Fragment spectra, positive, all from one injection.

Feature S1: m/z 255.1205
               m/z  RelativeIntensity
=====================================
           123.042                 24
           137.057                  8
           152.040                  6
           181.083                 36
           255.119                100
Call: The ion is C11H20NaO5+. Retention time: 150 s.
Annotated peaks: m/z 123.042 C5H8NaO2+ | m/z 137.057 C6H10NaO2+ | m/z 181.083 C8H14NaO3+ (loss of C3H6O2) | m/z 255.119 C11H20NaO5+ (precursor)

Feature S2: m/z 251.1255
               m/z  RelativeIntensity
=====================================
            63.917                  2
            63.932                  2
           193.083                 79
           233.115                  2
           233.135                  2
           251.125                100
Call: The ion is C12H20NaO4+. Retention time: 169 s.
Annotated peaks: m/z 193.083 C9H14NaO3+ (loss of C3H6O) | m/z 251.125 C12H20NaO4+ (precursor)

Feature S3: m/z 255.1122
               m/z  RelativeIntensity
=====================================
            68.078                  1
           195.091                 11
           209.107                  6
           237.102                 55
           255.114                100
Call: C15H15N2O2+; most likely C15H14N2O2 as [M+H]+. No structure assigned. Retention time: 174 s.
Possible structures for C15H14N2O2 [M+H]+ (probability): O=C(O)CCCc1nccc2c1[nH]c1ccccc12 (in silico): 13% | none of these: 87%
Annotated peaks: m/z 195.091 C13H11N2+ (loss of C2H4O2) | m/z 209.107 C14H13N2+ (loss of CH2O2) | m/z 237.102 C15H13N2O+ (loss of H2O) | m/z 255.114 C15H15N2O2+ (precursor)

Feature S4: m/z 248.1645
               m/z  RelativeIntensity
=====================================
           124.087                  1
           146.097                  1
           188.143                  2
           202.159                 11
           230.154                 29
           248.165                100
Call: C15H22NO2+; most likely C15H21NO2 as [M+H]+. No structure assigned. Retention time: 180 s.
Annotated peaks: m/z 188.143 C13H18N+ (loss of C2H4O2) | m/z 202.159 C14H20N+ (loss of CH2O2) | m/z 230.154 C15H20NO+ (loss of H2O) | m/z 248.165 C15H22NO2+ (precursor)

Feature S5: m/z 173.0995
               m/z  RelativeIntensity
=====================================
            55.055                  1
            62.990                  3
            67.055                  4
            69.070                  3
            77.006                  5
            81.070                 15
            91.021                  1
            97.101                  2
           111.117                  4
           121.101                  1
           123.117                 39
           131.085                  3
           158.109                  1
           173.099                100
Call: The ion is C9H17OS+. Retention time: 184 s.
Annotated peaks: m/z 62.990 CH3OS+ | m/z 67.055 C5H7+ | m/z 69.070 C5H9+ | m/z 77.006 C2H5OS+ (loss of C7H12) | m/z 81.070 C6H9+ (loss of C3H8OS) | m/z 97.101 C7H13+ (loss of C2H4OS) | m/z 111.117 C8H15+ (loss of CH2OS) | m/z 123.117 C9H15+ (loss of H2OS) | m/z 173.099 C9H17OS+ (precursor)

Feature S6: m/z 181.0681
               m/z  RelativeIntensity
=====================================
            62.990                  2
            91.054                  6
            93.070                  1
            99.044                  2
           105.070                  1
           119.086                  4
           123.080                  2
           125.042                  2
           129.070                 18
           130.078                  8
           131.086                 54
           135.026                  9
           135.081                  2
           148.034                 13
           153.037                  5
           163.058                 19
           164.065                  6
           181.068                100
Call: The ion is C10H13OS+. Retention time: 188 s.
Annotated peaks: m/z 91.054 C7H7+ (loss of C3H6OS) | m/z 119.086 C9H11+ (loss of CH2OS) | m/z 123.080 C8H11O+ (loss of C2H2S) | m/z 129.070 C10H9+ (loss of H4OS) | m/z 130.078 C10H10+• | m/z 131.086 C10H11+ (loss of H2OS) | m/z 135.026 C8H7S+ (loss of C2H6O) | m/z 148.034 C9H8S+• | m/z 153.037 C8H9OS+ (loss of C2H4) | m/z 163.058 C10H11S+ (loss of H2O) | m/z 164.065 C10H12S+• | m/z 181.068 C10H13OS+ (precursor)

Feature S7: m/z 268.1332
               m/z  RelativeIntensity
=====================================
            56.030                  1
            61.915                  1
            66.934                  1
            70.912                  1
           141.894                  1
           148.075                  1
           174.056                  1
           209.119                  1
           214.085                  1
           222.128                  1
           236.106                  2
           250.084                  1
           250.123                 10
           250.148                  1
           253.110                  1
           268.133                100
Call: The ion is C17H18NO2+. Retention time: 199 s.
Annotated peaks: m/z 148.075 C9H10NO+ | m/z 174.056 C10H8NO2+ (loss of C7H10) | m/z 222.128 C16H16N+ (loss of CH2O2) | m/z 236.106 C16H14NO+ (loss of CH4O) | m/z 250.123 C17H16NO+ (loss of H2O) | m/z 253.110 C16H15NO2+• | m/z 268.133 C17H18NO2+ (precursor)

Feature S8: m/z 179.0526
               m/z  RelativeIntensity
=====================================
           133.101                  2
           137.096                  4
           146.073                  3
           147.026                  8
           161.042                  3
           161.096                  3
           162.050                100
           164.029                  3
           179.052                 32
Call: C10H11OS+; most likely C10H10OS as [M+H]+. No structure assigned. Retention time: 204 s.
Annotated peaks: m/z 147.026 C9H7S+ (loss of CH4O) | m/z 162.050 C10H10S+• | m/z 179.052 C10H11OS+ (precursor)

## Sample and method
Source given for the study: environmental samples
Instrument: Q Exactive
Preparation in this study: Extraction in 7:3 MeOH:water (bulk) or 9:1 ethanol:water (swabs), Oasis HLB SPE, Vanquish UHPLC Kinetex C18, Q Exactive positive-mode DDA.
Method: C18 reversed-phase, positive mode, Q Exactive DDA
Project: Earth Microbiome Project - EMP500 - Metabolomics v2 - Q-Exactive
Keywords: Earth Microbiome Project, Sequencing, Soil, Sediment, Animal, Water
